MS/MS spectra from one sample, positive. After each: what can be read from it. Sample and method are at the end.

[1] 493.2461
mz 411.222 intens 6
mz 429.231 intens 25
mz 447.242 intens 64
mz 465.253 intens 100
Not annotated. Elutes at 3.9 min.

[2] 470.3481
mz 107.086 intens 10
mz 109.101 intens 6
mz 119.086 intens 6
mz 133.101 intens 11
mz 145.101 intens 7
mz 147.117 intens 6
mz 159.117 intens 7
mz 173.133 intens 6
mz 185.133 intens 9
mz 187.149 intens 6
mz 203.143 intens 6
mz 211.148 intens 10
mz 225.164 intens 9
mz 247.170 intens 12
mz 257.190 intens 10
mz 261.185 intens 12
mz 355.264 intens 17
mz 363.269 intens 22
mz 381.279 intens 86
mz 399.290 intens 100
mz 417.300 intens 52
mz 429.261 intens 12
Level 3: related to the [M+NH4]+ ion of trihydroxycholestanoic acid, CC(CCCC(C)C1CCC2C3C(O)CC4CC(O)CCC4(C)C3CC(O)C12C)C(=O)O, with +O -CH2 (+1.9793 Da). That gives C26H44O6 ([M+NH4]+). The formula is firmer than the structure. Elutes at 3.9 min.
Assigned peaks: m/z 417.300 C26H41O4+ (loss of 2 H2O + NH3) | m/z 399.290 C26H39O3+ (loss of H9NO3) | m/z 381.279 C26H37O2+ (loss of H11NO4) | m/z 257.190 C18H25O+ | m/z 225.164 C17H21+ | m/z 203.143 C14H19O+ | m/z 187.149 C14H19+ | m/z 185.133 C14H17+ | m/z 173.133 C13H17+ | m/z 159.117 C12H15+ | m/z 147.117 C11H15+ | m/z 145.101 C11H13+ | m/z 133.101 C10H13+ | m/z 119.086 C9H11+ | m/z 109.101 C8H13+ | m/z 107.086 C8H11+

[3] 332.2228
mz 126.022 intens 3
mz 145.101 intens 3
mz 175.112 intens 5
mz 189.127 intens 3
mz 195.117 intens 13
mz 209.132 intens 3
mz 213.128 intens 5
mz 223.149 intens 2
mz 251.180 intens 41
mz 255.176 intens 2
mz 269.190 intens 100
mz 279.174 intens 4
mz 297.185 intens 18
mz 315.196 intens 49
Ion formula C20H30NO3+; adduct and structure open. (p = 1.00). Elutes at 3.9 min.
Assigned peaks: m/z 315.196 C20H27O3+ (loss of NH3) | m/z 297.185 C20H25O2+ (loss of H2O + NH3) | m/z 269.190 C19H25O+ (loss of CH5NO2) | m/z 251.180 C19H23+ (loss of CH7NO3) | m/z 213.128 C15H17O+ | m/z 175.112 C12H15O+

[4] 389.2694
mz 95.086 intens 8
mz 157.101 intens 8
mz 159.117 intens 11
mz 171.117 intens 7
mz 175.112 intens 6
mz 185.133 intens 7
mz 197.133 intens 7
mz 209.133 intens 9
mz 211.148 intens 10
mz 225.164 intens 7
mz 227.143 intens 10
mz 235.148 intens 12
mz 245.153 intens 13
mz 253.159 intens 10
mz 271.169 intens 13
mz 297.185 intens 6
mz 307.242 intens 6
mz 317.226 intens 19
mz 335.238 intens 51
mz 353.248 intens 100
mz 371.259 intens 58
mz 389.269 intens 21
Ion formula C24H37O4+; adduct and structure open. Likely class: Steroids and steroid derivatives. (p = 1.00). Elutes at 4.0 min.
Assigned peaks: m/z 389.269 C24H37O4+ (precursor) | m/z 371.259 C24H35O3+ (loss of H2O) | m/z 353.248 C24H33O2+ (loss of 2 H2O) | m/z 335.238 C24H31O+ (loss of 3 H2O) | m/z 317.226 C24H29+ (loss of H8O4) | m/z 307.242 C23H31+ (loss of CH6O4) | m/z 271.169 C18H23O2+ | m/z 245.153 C16H21O2+ | m/z 227.143 C16H19O+ | m/z 225.164 C17H21+ | m/z 211.148 C16H19+ | m/z 209.133 C16H17+ | m/z 197.133 C15H17+ | m/z 185.133 C14H17+ | m/z 175.112 C12H15O+ | m/z 171.117 C13H15+ | m/z 159.117 C12H15+ | m/z 157.101 C12H13+ | m/z 95.086 C7H11+

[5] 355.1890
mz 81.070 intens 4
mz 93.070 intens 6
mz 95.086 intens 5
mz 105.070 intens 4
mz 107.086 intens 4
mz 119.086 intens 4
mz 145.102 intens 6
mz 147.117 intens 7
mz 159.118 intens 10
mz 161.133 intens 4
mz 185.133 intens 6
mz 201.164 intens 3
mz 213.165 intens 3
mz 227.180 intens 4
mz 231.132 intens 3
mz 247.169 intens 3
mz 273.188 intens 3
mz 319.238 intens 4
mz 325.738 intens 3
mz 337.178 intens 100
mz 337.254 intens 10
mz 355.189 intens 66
Likely formula C20H28O4 ([M+Na]+, ion C20H28NaO4+). (p = 0.94). Elutes at 4.0 min.
Assigned peaks: m/z 355.189 C20H28NaO4+ (precursor) | m/z 337.178 C20H26NaO3+ (loss of H2O) | m/z 185.133 C14H17+ | m/z 161.133 C12H17+ | m/z 159.118 C12H15+ | m/z 147.117 C11H15+ | m/z 145.102 C11H13+ | m/z 105.070 C8H9+ | m/z 95.086 C7H11+ | m/z 93.070 C7H9+ | m/z 81.070 C6H9+

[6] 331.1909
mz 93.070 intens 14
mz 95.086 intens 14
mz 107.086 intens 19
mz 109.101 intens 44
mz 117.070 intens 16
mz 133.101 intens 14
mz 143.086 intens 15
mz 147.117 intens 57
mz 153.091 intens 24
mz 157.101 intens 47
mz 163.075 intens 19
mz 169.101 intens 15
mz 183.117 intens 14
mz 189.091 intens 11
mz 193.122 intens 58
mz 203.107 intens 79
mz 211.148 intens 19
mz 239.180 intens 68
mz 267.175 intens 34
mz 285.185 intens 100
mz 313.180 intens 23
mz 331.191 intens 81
Likely formula C20H26O4 ([M+H]+, ion C20H27O4+). (p = 0.72). Elutes at 4.0 min.
Structure candidates for C20H26O4 [M+H]+, most likely first: 0.24 CC(C(=O)O)c1ccc2c(c1)CCC1C(C)(C(=O)O)CCCC21C | 0.05 15-Hydroxy-7-oxodehydroabietic acid, CC(C)(O)c1ccc2c(c1)C(=O)CC1C(C)(C(=O)O)CCCC21C | 0.71 none of these
Assigned peaks: m/z 331.191 C20H27O4+ (precursor) | m/z 313.180 C20H25O3+ (loss of H2O) | m/z 285.185 C19H25O2+ (loss of CH2O2) | m/z 267.175 C19H23O+ (loss of CH2O2 + H2O) | m/z 239.180 C18H23+ (loss of C2H4O4) | m/z 211.148 C16H19+ | m/z 203.107 C13H15O2+ | m/z 193.122 C12H17O2+ | m/z 189.091 C12H13O2+ | m/z 183.117 C14H15+ | m/z 169.101 C13H13+ | m/z 163.075 C10H11O2+ | m/z 157.101 C12H13+ | m/z 153.091 C9H13O2+ | m/z 147.117 C11H15+ | m/z 143.086 C11H11+ | m/z 133.101 C10H13+ | m/z 117.070 C9H9+ | m/z 109.101 C8H13+ | m/z 107.086 C8H11+ | m/z 95.086 C7H11+ | m/z 93.070 C7H9+

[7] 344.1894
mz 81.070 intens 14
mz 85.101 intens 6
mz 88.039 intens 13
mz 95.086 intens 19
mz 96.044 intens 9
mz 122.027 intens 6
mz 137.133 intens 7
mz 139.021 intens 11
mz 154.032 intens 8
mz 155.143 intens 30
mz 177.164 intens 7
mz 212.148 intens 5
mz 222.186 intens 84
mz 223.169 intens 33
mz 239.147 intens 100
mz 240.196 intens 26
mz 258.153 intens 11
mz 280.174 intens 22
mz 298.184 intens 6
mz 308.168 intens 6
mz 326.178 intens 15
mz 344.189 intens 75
Likely formula C17H29NO4S ([M+H]+, ion C17H30NO4S+). Likely class: Carboxylic acids and derivatives. (p = 0.77). Elutes at 4.0 min.
Assigned peaks: m/z 344.189 C17H30NO4S+ (precursor) | m/z 326.178 C17H28NO3S+ (loss of H2O) | m/z 308.168 C17H26NO2S+ (loss of 2 H2O) | m/z 298.184 C16H28NO2S+ (loss of CH2O2) | m/z 280.174 C16H26NOS+ (loss of CH2O2 + H2O) | m/z 258.153 C13H24NO2S+ (loss of C4H6O2) | m/z 240.196 C14H26NO2+ | m/z 239.147 C14H23OS+ | m/z 223.169 C14H23O2+ | m/z 222.186 C14H24NO+ | m/z 212.148 C12H22NS+ | m/z 177.164 C13H21+ | m/z 155.143 C10H19O+ | m/z 154.032 C7H8NOS+ | m/z 139.021 C7H7OS+ | m/z 137.133 C10H17+ | m/z 122.027 C3H8NO2S+ | m/z 96.044 C5H6NO+ | m/z 95.086 C7H11+ | m/z 88.039 C3H6NO2+ | m/z 85.101 C6H13+ | m/z 81.070 C6H9+

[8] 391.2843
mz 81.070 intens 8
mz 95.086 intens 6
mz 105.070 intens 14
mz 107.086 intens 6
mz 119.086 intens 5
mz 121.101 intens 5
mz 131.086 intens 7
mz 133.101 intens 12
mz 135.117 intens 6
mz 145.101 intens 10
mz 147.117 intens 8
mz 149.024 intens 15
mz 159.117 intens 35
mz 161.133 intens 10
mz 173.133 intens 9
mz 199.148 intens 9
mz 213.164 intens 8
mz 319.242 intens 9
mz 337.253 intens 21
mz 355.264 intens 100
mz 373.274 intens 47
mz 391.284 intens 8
Likely formula C24H38O4 ([M+H]+, ion C24H39O4+). Likely class: Steroids and steroid derivatives. (p = 0.81). Elutes at 4.1 min.
Structure candidates for C24H38O4 [M+H]+, most likely first: 0.09 CC(CCC(=O)O)C1CCC2C3CC(=O)C4CC(O)CCC4(C)C3CCC12C | 0.05 3beta,7beta-Dihydroxychol-5-en-24-oic Acid, CC(CCC(=O)O)C1CCC2C3C(O)C=C4CC(O)CCC4(C)C3CCC12C | 0.86 none of these
Assigned peaks: m/z 391.284 C24H39O4+ (precursor) | m/z 373.274 C24H37O3+ (loss of H2O) | m/z 355.264 C24H35O2+ (loss of 2 H2O) | m/z 337.253 C24H33O+ (loss of 3 H2O) | m/z 319.242 C24H31+ (loss of H8O4) | m/z 213.164 C16H21+ | m/z 199.148 C15H19+ | m/z 173.133 C13H17+ | m/z 161.133 C12H17+ | m/z 159.117 C12H15+ | m/z 149.024 C8H5O3+ | m/z 147.117 C11H15+ | m/z 145.101 C11H13+ | m/z 135.117 C10H15+ | m/z 133.101 C10H13+ | m/z 131.086 C10H11+ | m/z 121.101 C9H13+ | m/z 119.086 C9H11+ | m/z 107.086 C8H11+ | m/z 105.070 C8H9+ | m/z 95.086 C7H11+ | m/z 81.070 C6H9+

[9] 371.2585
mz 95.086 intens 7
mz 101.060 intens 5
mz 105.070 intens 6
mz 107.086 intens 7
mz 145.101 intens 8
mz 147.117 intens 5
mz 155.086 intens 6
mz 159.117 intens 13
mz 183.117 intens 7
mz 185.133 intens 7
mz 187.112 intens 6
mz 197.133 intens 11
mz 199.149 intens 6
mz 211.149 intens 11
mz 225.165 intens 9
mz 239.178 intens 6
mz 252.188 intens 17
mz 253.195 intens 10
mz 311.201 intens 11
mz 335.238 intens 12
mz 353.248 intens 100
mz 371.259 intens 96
Ion formula C24H35O3+; adduct and structure open. (p = 1.00). Elutes at 4.1 min.
Assigned peaks: m/z 371.259 C24H35O3+ (precursor) | m/z 353.248 C24H33O2+ (loss of H2O) | m/z 335.238 C24H31O+ (loss of 2 H2O) | m/z 311.201 C21H27O2+ (loss of C3H8O) | m/z 253.195 C19H25+ | m/z 252.188 C19H24+• | m/z 225.165 C17H21+ | m/z 211.149 C16H19+ | m/z 199.149 C15H19+ | m/z 197.133 C15H17+ | m/z 187.112 C13H15O+ | m/z 185.133 C14H17+ | m/z 183.117 C14H15+ | m/z 159.117 C12H15+ | m/z 155.086 C12H11+ | m/z 147.117 C11H15+ | m/z 145.101 C11H13+ | m/z 107.086 C8H11+ | m/z 105.070 C8H9+ | m/z 101.060 C5H9O2+ | m/z 95.086 C7H11+

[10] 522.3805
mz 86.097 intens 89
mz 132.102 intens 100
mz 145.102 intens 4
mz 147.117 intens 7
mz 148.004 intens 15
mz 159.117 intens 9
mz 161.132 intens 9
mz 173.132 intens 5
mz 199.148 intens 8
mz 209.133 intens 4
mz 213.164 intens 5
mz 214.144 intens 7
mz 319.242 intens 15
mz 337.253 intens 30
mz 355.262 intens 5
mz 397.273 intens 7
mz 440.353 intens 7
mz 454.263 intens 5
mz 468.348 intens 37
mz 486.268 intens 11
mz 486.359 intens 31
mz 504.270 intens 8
Likely formula C30H51NO6 ([M+H]+, ion C30H52NO6+). Likely class: Steroids and steroid derivatives. (p = 0.93). Elutes at 4.1 min.
Structure candidates for C30H51NO6 [M+H]+, most likely first: 0.20 CC(C)CC(NC(=O)CCC(C)C1CCC2C3C(O)C(O)C4CC(O)CCC4(C)C3CCC12C)C(=O)O (in silico) | 0.03 Ile/Leu-gMCA, CCC(C)C(NC(=O)CCC(C)C1CCC2C3C(O)C(O)C4CC(O)CCC4(C)C3CCC12C)C(=O)O (in silico) | 0.77 none of these
Assigned peaks: m/z 486.359 C30H48NO4+ (loss of 2 H2O) | m/z 468.348 C30H46NO3+ (loss of 3 H2O) | m/z 440.353 C29H46NO2+ (loss of CH6O4) | m/z 214.144 C11H20NO3+ | m/z 213.164 C16H21+ | m/z 209.133 C16H17+ | m/z 199.148 C15H19+ | m/z 173.132 C13H17+ | m/z 161.132 C12H17+ | m/z 159.117 C12H15+ | m/z 147.117 C11H15+ | m/z 145.102 C11H13+ | m/z 132.102 C6H14NO2+ | m/z 86.097 C5H12N+

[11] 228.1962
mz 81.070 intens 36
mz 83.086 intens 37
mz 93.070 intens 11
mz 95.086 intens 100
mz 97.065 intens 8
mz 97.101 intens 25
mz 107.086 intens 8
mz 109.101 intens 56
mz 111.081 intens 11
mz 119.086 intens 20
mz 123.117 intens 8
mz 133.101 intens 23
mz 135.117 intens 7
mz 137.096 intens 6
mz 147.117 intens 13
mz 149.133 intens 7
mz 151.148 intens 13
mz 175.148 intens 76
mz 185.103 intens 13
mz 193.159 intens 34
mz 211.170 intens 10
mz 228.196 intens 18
Ion formula C13H26NO2+; adduct and structure open. Likely class: Fatty Acyls. (p = 1.00). Elutes at 4.2 min.
Assigned peaks: m/z 228.196 C13H26NO2+ (precursor) | m/z 211.170 C13H23O2+ (loss of NH3) | m/z 193.159 C13H21O+ (loss of H2O + NH3) | m/z 175.148 C13H19+ (loss of 2 H2O + NH3) | m/z 151.148 C11H19+ (loss of C2H7NO2) | m/z 149.133 C11H17+ (loss of C2H9NO2) | m/z 147.117 C11H15+ (loss of C2H11NO2) | m/z 135.117 C10H15+ (loss of C3H11NO2) | m/z 133.101 C10H13+ (loss of C3H13NO2) | m/z 123.117 C9H15+ | m/z 119.086 C9H11+ | m/z 111.081 C7H11O+ | m/z 109.101 C8H13+ | m/z 107.086 C8H11+ | m/z 97.101 C7H13+ | m/z 97.065 C6H9O+ | m/z 95.086 C7H11+ | m/z 93.070 C7H9+ | m/z 83.086 C6H11+ | m/z 81.070 C6H9+

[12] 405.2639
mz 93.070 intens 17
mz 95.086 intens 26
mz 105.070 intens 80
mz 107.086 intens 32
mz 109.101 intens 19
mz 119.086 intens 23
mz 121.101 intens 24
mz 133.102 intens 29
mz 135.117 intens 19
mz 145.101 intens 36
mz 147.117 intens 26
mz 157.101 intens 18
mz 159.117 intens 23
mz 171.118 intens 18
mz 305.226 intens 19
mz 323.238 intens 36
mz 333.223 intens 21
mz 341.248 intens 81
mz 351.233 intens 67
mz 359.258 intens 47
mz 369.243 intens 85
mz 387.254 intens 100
Likely formula C24H36O5 ([M+H]+, ion C24H37O5+). Likely class: Steroids and steroid derivatives. (p = 0.89). Elutes at 4.2 min.
Structure candidates for C24H36O5 [M+H]+, most likely first: 0.05 6,7-diketolithocholic acid, CC(CCC(=O)O)C1CCC2C3C(=O)C(=O)C4CC(O)CCC4(C)C3CCC12C | 0.04 CC(CCC(=O)O)C1CCC2C3CCC4CC(O)C(=O)C(=O)C4(C)C3CCC12C | 0.04 2beta,3beta-Dihydroxy-6-oxo-5alpha-chol-7-en-24-oic acid, CC(CCC(=O)O)C1CCC2C3=CC(=O)C4CC(O)C(O)CC4(C)C3CCC21C | 0.87 none of these
Assigned peaks: m/z 387.254 C24H35O4+ (loss of H2O) | m/z 369.243 C24H33O3+ (loss of 2 H2O) | m/z 359.258 C23H35O3+ (loss of CH2O2) | m/z 351.233 C24H31O2+ (loss of 3 H2O) | m/z 341.248 C23H33O2+ (loss of CH2O2 + H2O) | m/z 323.238 C23H31O+ (loss of CH6O4) | m/z 305.226 C23H29+ | m/z 171.118 C13H15+ | m/z 159.117 C12H15+ | m/z 157.101 C12H13+ | m/z 147.117 C11H15+ | m/z 145.101 C11H13+ | m/z 135.117 C10H15+ | m/z 133.102 C10H13+ | m/z 121.101 C9H13+ | m/z 119.086 C9H11+ | m/z 109.101 C8H13+ | m/z 107.086 C8H11+ | m/z 105.070 C8H9+ | m/z 95.086 C7H11+ | m/z 93.070 C7H9+

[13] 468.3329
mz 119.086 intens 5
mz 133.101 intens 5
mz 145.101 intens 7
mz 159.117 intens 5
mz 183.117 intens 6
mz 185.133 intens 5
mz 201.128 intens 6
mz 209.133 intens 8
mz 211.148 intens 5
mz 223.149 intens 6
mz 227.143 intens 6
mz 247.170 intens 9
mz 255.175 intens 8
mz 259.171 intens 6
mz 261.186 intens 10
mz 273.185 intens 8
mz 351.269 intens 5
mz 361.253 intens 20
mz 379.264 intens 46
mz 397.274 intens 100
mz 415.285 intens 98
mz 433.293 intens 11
Ion formula C26H46NO6+; adduct and structure open. (p = 0.95). Elutes at 4.3 min.
Assigned peaks: m/z 415.285 C26H39O4+ (loss of 2 H2O + NH3) | m/z 397.274 C26H37O3+ (loss of H9NO3) | m/z 379.264 C26H35O2+ (loss of H11NO4) | m/z 351.269 C25H35O+ | m/z 261.186 C17H25O2+ | m/z 255.175 C18H23O+ | m/z 247.170 C16H23O2+ | m/z 227.143 C16H19O+ | m/z 223.149 C17H19+ | m/z 211.148 C16H19+ | m/z 209.133 C16H17+ | m/z 201.128 C14H17O+ | m/z 185.133 C14H17+ | m/z 183.117 C14H15+ | m/z 159.117 C12H15+ | m/z 145.101 C11H13+ | m/z 133.101 C10H13+ | m/z 119.086 C9H11+

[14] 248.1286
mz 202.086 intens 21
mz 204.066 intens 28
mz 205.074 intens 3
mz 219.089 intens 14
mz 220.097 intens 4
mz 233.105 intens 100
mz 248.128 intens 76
Likely formula C14H17NO3 ([M+H]+, ion C14H18NO3+). (p = 0.98). Elutes at 4.3 min.
Assigned peaks: m/z 248.128 C14H18NO3+ (precursor) | m/z 233.105 C13H15NO3+• | m/z 219.089 C12H13NO3+• | m/z 204.066 C11H10NO3+ (loss of C3H8) | m/z 202.086 C12H12NO2+ (loss of C2H6O)

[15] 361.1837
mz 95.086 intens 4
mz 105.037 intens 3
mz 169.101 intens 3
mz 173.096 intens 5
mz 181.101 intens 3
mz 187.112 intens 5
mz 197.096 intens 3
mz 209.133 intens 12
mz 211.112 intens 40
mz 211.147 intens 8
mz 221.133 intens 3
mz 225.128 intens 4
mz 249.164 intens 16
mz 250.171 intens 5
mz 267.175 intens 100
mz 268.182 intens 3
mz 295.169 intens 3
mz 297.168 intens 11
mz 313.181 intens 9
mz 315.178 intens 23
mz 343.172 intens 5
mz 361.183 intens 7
The ion is best explained as C21H29O3S+. Elutes at 4.3 min.
Assigned peaks: m/z 361.183 C21H29O3S+ (precursor) | m/z 343.172 C21H27O2S+ (loss of H2O) | m/z 315.178 C20H27OS+ (loss of CH2O2) | m/z 313.181 C20H25O3+ (loss of CH4S) | m/z 297.168 C20H25S+ (loss of CH2O2 + H2O) | m/z 267.175 C19H23O+ (loss of C2H6O2S) | m/z 249.164 C19H21+ | m/z 211.112 C15H15O+ | m/z 209.133 C16H17+ | m/z 187.112 C13H15O+ | m/z 173.096 C12H13O+

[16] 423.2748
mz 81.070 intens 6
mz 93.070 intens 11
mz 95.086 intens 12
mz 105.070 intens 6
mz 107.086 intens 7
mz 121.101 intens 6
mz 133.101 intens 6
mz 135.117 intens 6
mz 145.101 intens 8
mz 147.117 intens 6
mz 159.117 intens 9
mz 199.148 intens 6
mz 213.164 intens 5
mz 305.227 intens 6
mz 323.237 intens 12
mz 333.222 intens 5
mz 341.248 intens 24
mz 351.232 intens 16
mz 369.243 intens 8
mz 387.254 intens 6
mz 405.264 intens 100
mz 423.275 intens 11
Likely formula C24H38O6 ([M+H]+, ion C24H39O6+). (p = 0.93). Elutes at 4.3 min.
Assigned peaks: m/z 423.275 C24H39O6+ (precursor) | m/z 405.264 C24H37O5+ (loss of H2O) | m/z 387.254 C24H35O4+ (loss of 2 H2O) | m/z 369.243 C24H33O3+ (loss of 3 H2O) | m/z 351.232 C24H31O2+ (loss of H8O4) | m/z 341.248 C23H33O2+ (loss of CH6O4) | m/z 333.222 C24H29O+ (loss of H10O5) | m/z 323.237 C23H31O+ | m/z 305.227 C23H29+ | m/z 213.164 C16H21+ | m/z 199.148 C15H19+ | m/z 159.117 C12H15+ | m/z 147.117 C11H15+ | m/z 145.101 C11H13+ | m/z 135.117 C10H15+ | m/z 133.101 C10H13+ | m/z 121.101 C9H13+ | m/z 107.086 C8H11+ | m/z 105.070 C8H9+ | m/z 95.086 C7H11+ | m/z 93.070 C7H9+ | m/z 81.070 C6H9+

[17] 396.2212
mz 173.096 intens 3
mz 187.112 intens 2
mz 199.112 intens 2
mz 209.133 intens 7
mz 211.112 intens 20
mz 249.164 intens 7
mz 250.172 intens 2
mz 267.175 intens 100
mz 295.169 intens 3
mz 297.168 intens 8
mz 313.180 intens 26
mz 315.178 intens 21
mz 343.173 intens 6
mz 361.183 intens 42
Likely formula C21H30O4S ([M+NH4]+, ion C21H34NO4S+). (p = 0.87). Elutes at 4.3 min.
Assigned peaks: m/z 361.183 C21H29O3S+ (loss of H2O + NH3) | m/z 343.173 C21H27O2S+ (loss of 2 H2O + NH3) | m/z 315.178 C20H27OS+ (loss of CH7NO3) | m/z 313.180 C20H25O3+ (loss of CH9NOS) | m/z 297.168 C20H25S+ (loss of CH9NO4) | m/z 267.175 C19H23O+ | m/z 249.164 C19H21+ | m/z 211.112 C15H15O+ | m/z 209.133 C16H17+

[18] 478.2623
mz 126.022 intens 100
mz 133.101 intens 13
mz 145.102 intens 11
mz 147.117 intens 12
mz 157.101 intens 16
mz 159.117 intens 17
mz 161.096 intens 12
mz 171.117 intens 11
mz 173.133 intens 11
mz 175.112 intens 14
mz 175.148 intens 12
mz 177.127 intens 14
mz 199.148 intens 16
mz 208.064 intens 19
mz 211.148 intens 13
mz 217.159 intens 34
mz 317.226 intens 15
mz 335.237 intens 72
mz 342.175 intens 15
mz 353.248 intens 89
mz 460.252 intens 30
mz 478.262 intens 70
Level 3: related to the [M+H-2H2O]+ ion of taurohyocholic acid, CC(CCC(=O)NCCS(=O)(=O)O)C1CCC2C3C(O)C(O)C4CC(O)CCC4(C)C3CCC12C, with -H2 (-2.0157 Da). Ion formula C26H40NO5S+. The formula is firmer than the structure. Elutes at 4.4 min.
Assigned peaks: m/z 478.262 C26H40NO5S+ (precursor) | m/z 460.252 C26H38NO4S+ (loss of H2O) | m/z 353.248 C24H33O2+ | m/z 335.237 C24H31O+ | m/z 317.226 C24H29+ | m/z 211.148 C16H19+ | m/z 208.064 C7H14NO4S+ | m/z 199.148 C15H19+ | m/z 177.127 C12H17O+ | m/z 175.148 C13H19+ | m/z 175.112 C12H15O+ | m/z 173.133 C13H17+ | m/z 171.117 C13H15+ | m/z 161.096 C11H13O+ | m/z 159.117 C12H15+ | m/z 157.101 C12H13+ | m/z 147.117 C11H15+ | m/z 145.102 C11H13+ | m/z 133.101 C10H13+ | m/z 126.022 C2H8NO3S+

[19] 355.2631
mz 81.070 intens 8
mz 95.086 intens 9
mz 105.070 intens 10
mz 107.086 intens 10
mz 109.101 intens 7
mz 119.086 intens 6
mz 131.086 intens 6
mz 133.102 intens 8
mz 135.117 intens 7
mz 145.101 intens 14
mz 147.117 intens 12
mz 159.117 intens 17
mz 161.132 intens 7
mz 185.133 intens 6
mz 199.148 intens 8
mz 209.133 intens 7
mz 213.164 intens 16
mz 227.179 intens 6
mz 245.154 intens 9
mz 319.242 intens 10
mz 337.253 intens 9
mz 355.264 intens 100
Ion formula C24H35O2+; adduct and structure open. Likely class: Steroids and steroid derivatives. (p = 1.00). Elutes at 4.4 min.
Assigned peaks: m/z 355.264 C24H35O2+ (precursor) | m/z 337.253 C24H33O+ (loss of H2O) | m/z 319.242 C24H31+ (loss of 2 H2O) | m/z 245.154 C16H21O2+ | m/z 227.179 C17H23+ | m/z 213.164 C16H21+ | m/z 209.133 C16H17+ | m/z 199.148 C15H19+ | m/z 185.133 C14H17+ | m/z 161.132 C12H17+ | m/z 159.117 C12H15+ | m/z 147.117 C11H15+ | m/z 145.101 C11H13+ | m/z 135.117 C10H15+ | m/z 133.102 C10H13+ | m/z 131.086 C10H11+ | m/z 119.086 C9H11+ | m/z 109.101 C8H13+ | m/z 107.086 C8H11+ | m/z 105.070 C8H9+ | m/z 95.086 C7H11+ | m/z 81.070 C6H9+

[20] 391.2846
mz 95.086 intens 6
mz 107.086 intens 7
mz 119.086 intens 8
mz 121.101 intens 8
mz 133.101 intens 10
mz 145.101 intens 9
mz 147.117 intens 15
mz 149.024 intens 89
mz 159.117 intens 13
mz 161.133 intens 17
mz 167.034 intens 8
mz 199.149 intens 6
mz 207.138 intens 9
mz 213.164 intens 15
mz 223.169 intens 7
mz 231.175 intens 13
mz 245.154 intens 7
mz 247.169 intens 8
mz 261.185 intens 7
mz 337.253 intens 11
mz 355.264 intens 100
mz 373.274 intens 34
Ion formula C24H39O4+; adduct and structure open. Likely class: Steroids and steroid derivatives. (p = 1.00). Elutes at 4.4 min.
Assigned peaks: m/z 373.274 C24H37O3+ (loss of H2O) | m/z 355.264 C24H35O2+ (loss of 2 H2O) | m/z 337.253 C24H33O+ (loss of 3 H2O) | m/z 261.185 C17H25O2+ | m/z 247.169 C16H23O2+ | m/z 245.154 C16H21O2+ | m/z 231.175 C16H23O+ | m/z 223.169 C14H23O2+ | m/z 213.164 C16H21+ | m/z 207.138 C13H19O2+ | m/z 199.149 C15H19+ | m/z 167.034 C8H7O4+ | m/z 161.133 C12H17+ | m/z 159.117 C12H15+ | m/z 149.024 C8H5O3+ | m/z 147.117 C11H15+ | m/z 145.101 C11H13+ | m/z 133.101 C10H13+ | m/z 121.101 C9H13+ | m/z 119.086 C9H11+ | m/z 107.086 C8H11+ | m/z 95.086 C7H11+

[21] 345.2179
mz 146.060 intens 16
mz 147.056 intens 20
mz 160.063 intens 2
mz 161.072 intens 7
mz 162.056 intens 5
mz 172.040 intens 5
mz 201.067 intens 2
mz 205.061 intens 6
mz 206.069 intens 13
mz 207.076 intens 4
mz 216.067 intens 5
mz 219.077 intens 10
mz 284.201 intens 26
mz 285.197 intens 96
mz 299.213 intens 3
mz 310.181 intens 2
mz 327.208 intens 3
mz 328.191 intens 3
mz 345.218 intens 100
Likely formula C20H28N2O3 ([M+H]+, ion C20H29N2O3+). (p = 0.86). Elutes at 4.5 min.
Assigned peaks: m/z 345.218 C20H29N2O3+ (precursor) | m/z 285.197 C18H25N2O+ (loss of C2H4O2) | m/z 284.201 C19H26NO+ (loss of CH3NO2) | m/z 219.077 C11H11N2O3+ | m/z 216.067 C12H10NO3+ | m/z 207.076 C10H11N2O3+ | m/z 206.069 C10H10N2O3+• | m/z 205.061 C10H9N2O3+ | m/z 172.040 C10H6NO2+ | m/z 162.056 C9H8NO2+ | m/z 161.072 C9H9N2O+ | m/z 147.056 C8H7N2O+ | m/z 146.060 C9H8NO+

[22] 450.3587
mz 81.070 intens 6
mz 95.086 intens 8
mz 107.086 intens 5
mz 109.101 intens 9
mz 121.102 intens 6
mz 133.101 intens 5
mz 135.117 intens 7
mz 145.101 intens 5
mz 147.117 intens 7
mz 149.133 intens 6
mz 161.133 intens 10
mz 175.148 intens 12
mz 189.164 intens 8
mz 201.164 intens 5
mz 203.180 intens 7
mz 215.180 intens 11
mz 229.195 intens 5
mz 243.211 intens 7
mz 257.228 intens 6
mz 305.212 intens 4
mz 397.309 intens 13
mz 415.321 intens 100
Ion formula C27H48NO4+; adduct and structure open. Likely class: Steroids and steroid derivatives. (p = 0.99). Elutes at 4.5 min.
Assigned peaks: m/z 415.321 C27H43O3+ (loss of H2O + NH3) | m/z 305.212 C19H29O3+ | m/z 257.228 C19H29+ | m/z 243.211 C18H27+ | m/z 229.195 C17H25+ | m/z 215.180 C16H23+ | m/z 203.180 C15H23+ | m/z 201.164 C15H21+ | m/z 189.164 C14H21+ | m/z 175.148 C13H19+ | m/z 161.133 C12H17+ | m/z 149.133 C11H17+ | m/z 147.117 C11H15+ | m/z 145.101 C11H13+ | m/z 135.117 C10H15+ | m/z 133.101 C10H13+ | m/z 121.102 C9H13+ | m/z 109.101 C8H13+ | m/z 107.086 C8H11+ | m/z 95.086 C7H11+ | m/z 81.070 C6H9+

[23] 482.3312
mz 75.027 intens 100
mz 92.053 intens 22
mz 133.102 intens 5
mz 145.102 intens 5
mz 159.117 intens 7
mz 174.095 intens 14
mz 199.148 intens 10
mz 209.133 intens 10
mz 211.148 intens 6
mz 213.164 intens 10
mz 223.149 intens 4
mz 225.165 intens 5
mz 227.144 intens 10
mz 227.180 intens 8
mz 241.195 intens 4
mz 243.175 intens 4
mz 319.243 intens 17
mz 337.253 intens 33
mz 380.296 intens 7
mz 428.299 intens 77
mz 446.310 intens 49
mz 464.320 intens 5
Likely formula C27H47NO4S ([M+H]+, ion C27H48NO4S+). (p = 0.96). Elutes at 4.6 min.
Structure candidates for C27H47NO4S [M+H]+, most likely first: 0.45 CSCCNC(=O)CCC(C)C1CCC2C3C(O)CC4CC(O)CCC4(C)C3CC(O)C12C | 0.14 CSCCNC(=O)CCC(C)C1CCC2C3C(O)C(O)C4CC(O)CCC4(C)C3CCC12C | 0.03 CSCCNC(=O)CCC(C)C1C(O)CC2C3C(O)CC4CC(O)CCC4(C)C3CCC21C (in silico) | 0.38 none of these
Assigned peaks: m/z 464.320 C27H46NO3S+ (loss of H2O) | m/z 446.310 C27H44NO2S+ (loss of 2 H2O) | m/z 428.299 C27H42NOS+ (loss of 3 H2O) | m/z 380.296 C26H38NO+ | m/z 337.253 C24H33O+ | m/z 319.243 C24H31+ | m/z 243.175 C17H23O+ | m/z 241.195 C18H25+ | m/z 227.180 C17H23+ | m/z 227.144 C16H19O+ | m/z 225.165 C17H21+ | m/z 223.149 C17H19+ | m/z 213.164 C16H21+ | m/z 211.148 C16H19+ | m/z 209.133 C16H17+ | m/z 199.148 C15H19+ | m/z 174.095 C8H16NOS+ | m/z 159.117 C12H15+ | m/z 145.102 C11H13+ | m/z 133.102 C10H13+ | m/z 92.053 C3H10NS+ | m/z 75.027 C3H7S+

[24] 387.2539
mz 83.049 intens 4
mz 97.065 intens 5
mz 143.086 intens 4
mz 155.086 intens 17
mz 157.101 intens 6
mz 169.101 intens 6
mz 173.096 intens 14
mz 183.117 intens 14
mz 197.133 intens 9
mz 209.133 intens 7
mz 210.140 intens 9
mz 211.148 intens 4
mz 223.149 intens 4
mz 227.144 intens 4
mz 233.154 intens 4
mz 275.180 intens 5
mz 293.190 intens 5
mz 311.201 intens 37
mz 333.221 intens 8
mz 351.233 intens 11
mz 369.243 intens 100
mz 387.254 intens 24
Ion formula C24H35O4+; adduct and structure open. Likely class: Steroids and steroid derivatives. (p = 1.00). Elutes at 4.7 min.
Assigned peaks: m/z 387.254 C24H35O4+ (precursor) | m/z 369.243 C24H33O3+ (loss of H2O) | m/z 351.233 C24H31O2+ (loss of 2 H2O) | m/z 333.221 C24H29O+ (loss of 3 H2O) | m/z 311.201 C21H27O2+ (loss of C3H8O2) | m/z 293.190 C21H25O+ (loss of C3H10O3) | m/z 275.180 C21H23+ | m/z 227.144 C16H19O+ | m/z 223.149 C17H19+ | m/z 211.148 C16H19+ | m/z 209.133 C16H17+ | m/z 197.133 C15H17+ | m/z 183.117 C14H15+ | m/z 173.096 C12H13O+ | m/z 169.101 C13H13+ | m/z 157.101 C12H13+ | m/z 155.086 C12H11+ | m/z 97.065 C6H9O+

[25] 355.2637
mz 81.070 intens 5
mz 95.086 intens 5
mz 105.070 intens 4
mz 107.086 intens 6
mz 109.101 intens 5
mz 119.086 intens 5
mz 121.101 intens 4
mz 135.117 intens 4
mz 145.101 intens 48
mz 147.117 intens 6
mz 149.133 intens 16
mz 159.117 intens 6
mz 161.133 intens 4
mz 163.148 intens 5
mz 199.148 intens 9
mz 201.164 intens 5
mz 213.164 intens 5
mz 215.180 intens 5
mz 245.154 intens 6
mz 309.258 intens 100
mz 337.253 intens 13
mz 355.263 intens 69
Ion formula C24H35O2+; adduct and structure open. Likely class: Steroids and steroid derivatives. May be an in-source fragment. (p = 1.00). Elutes at 5.0 min.
Assigned peaks: m/z 355.263 C24H35O2+ (precursor) | m/z 337.253 C24H33O+ (loss of H2O) | m/z 309.258 C23H33+ (loss of CH2O2) | m/z 245.154 C16H21O2+ | m/z 215.180 C16H23+ | m/z 213.164 C16H21+ | m/z 201.164 C15H21+ | m/z 199.148 C15H19+ | m/z 163.148 C12H19+ | m/z 161.133 C12H17+ | m/z 159.117 C12H15+ | m/z 149.133 C11H17+ | m/z 147.117 C11H15+ | m/z 145.101 C11H13+ | m/z 121.101 C9H13+ | m/z 119.086 C9H11+ | m/z 109.101 C8H13+ | m/z 107.086 C8H11+ | m/z 105.070 C8H9+ | m/z 95.086 C7H11+ | m/z 81.070 C6H9+

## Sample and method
Source: Mus musculus
Mass spectrometer: Q Exactive
Sample metadata: material: feces
Project: IHCair BSH mouse fecal QE
Repository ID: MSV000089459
